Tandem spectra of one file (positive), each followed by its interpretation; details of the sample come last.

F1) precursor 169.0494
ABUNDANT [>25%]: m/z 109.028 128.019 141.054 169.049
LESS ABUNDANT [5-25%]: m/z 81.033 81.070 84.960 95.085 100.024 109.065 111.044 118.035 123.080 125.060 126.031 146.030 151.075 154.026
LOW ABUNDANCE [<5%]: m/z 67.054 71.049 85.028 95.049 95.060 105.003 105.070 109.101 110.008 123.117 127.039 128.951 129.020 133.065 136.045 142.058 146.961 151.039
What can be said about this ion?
The ion is C8H9O4+. Estimated probability 1.00. RT 0.2 min.
Peak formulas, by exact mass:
  m/z 169.049 precursor
  m/z 141.054 C7H9O3+ loss of CO
  m/z 126.031 C6H6O3+•
  m/z 125.060 C7H9O2+ loss of CO2
  m/z 111.044 C6H7O2+ loss of C2H2O2
  m/z 109.028 C6H5O2+ loss of C2H4O2
  m/z 81.070 C6H9+ loss of C2O4
  m/z 81.033 C5H5O+ loss of C3H4O3

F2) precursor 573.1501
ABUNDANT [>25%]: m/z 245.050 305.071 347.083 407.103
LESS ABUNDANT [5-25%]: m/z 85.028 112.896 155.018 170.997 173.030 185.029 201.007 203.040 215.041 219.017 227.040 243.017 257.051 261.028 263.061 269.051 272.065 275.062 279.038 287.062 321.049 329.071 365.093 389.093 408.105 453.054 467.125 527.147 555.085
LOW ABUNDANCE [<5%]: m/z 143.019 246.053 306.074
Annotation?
Unassigned. RT 0.3 min.

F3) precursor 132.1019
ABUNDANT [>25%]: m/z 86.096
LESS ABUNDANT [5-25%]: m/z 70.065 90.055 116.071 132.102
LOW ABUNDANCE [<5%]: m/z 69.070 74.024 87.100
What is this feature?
The ion is C6H14NO2+. Likely class: Carboxylic acids and derivatives. Estimated probability 1.00. RT 0.3 min.
Peak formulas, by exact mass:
  m/z 132.102 precursor
  m/z 116.071 C5H10NO2+ loss of CH4
  m/z 90.055 C3H8NO2+ loss of C3H6
  m/z 86.096 C5H12N+ loss of CH2O2
  m/z 70.065 C4H8N+ loss of C2H6O2
  m/z 69.070 C5H9+ loss of CH5NO2

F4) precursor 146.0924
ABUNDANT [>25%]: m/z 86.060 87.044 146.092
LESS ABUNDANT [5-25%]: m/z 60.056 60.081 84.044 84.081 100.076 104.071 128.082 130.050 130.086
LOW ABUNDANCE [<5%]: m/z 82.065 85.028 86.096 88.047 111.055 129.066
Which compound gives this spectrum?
Level 3: C5H11N3O2 | [M+H]+ | 4-guanidinobutanoic acid or isomer | NC(N)=NCCCC(=O)O. Belongs to Organic acids and derivatives > Carboxylic acids and derivatives. RT 0.3 min.
Peak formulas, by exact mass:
  m/z 146.092 precursor
  m/z 129.066 C5H9N2O2+ loss of NH3
  m/z 128.082 C5H10N3O+ loss of H2O
  m/z 111.055 C5H7N2O+ loss of H2O + NH3
  m/z 104.071 C4H10NO2+ loss of CH2N2
  m/z 87.044 C4H7O2+ loss of CH5N3
  m/z 86.060 C4H8NO+ loss of CH4N2O
  m/z 60.081 C3H10N+ loss of C2H2N2O2

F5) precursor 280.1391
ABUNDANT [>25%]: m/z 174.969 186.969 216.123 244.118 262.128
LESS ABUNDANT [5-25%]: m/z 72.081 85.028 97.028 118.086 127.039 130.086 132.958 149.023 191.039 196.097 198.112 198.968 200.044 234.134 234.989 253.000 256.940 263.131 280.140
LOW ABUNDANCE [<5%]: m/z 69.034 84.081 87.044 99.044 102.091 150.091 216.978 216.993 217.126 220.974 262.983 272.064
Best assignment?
Likely formula C11H21NO7 ([M+H]+, ion C11H22NO7+). Likely class: Carboxylic acids and derivatives. Estimated probability 0.94. RT 0.4 min.
Peak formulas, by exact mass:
  m/z 280.140 precursor
  m/z 262.128 C11H20NO6+ loss of H2O
  m/z 244.118 C11H18NO5+ loss of 2 H2O
  m/z 234.134 C10H20NO5+ loss of CH2O2
  m/z 216.123 C10H18NO4+ loss of CH2O2 + H2O
  m/z 198.112 C10H16NO3+ loss of CH6O4
  m/z 196.097 C10H14NO3+ loss of CH8O4
  m/z 149.023 C8H5O3+ loss of C3H17NO4
  m/z 130.086 C6H12NO2+ loss of C5H10O5
  m/z 127.039 C6H7O3+ loss of C5H15NO4
  m/z 118.086 C5H12NO2+ loss of C6H10O5
  m/z 97.028 C5H5O2+ loss of C6H17NO5
  m/z 85.028 C4H5O2+ loss of C7H17NO5
  m/z 84.081 C5H10N+ loss of C6H12O7
  m/z 72.081 C4H10N+
  m/z 69.034 C4H5O+
Ranked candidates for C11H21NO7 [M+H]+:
  N-(1-Deoxy-1-fructosyl)valine, CC(C)C(NCC1(O)OC(CO)C(O)C1O)C(=O)O: 15%
  CC(C)C(NCC(=O)C(O)C(O)C(O)CO)C(=O)O: 8%
  N-(1-deoxy-fructopyranos-1-yl)-valine betaine, CC(C)C(NCC1(O)OCC(O)C(O)C1O)C(=O)O: 7%
  none of these: 70%

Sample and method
Source given for the study: built environment
MS platform: Q Exactive
Material: plastic surface swab
Setting: research building
Extract: 50% ethanol
Surface location: water_fountain
Method: C18 positive ESI Q Exactive Plus
Project: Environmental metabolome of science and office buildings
Keywords: built environment
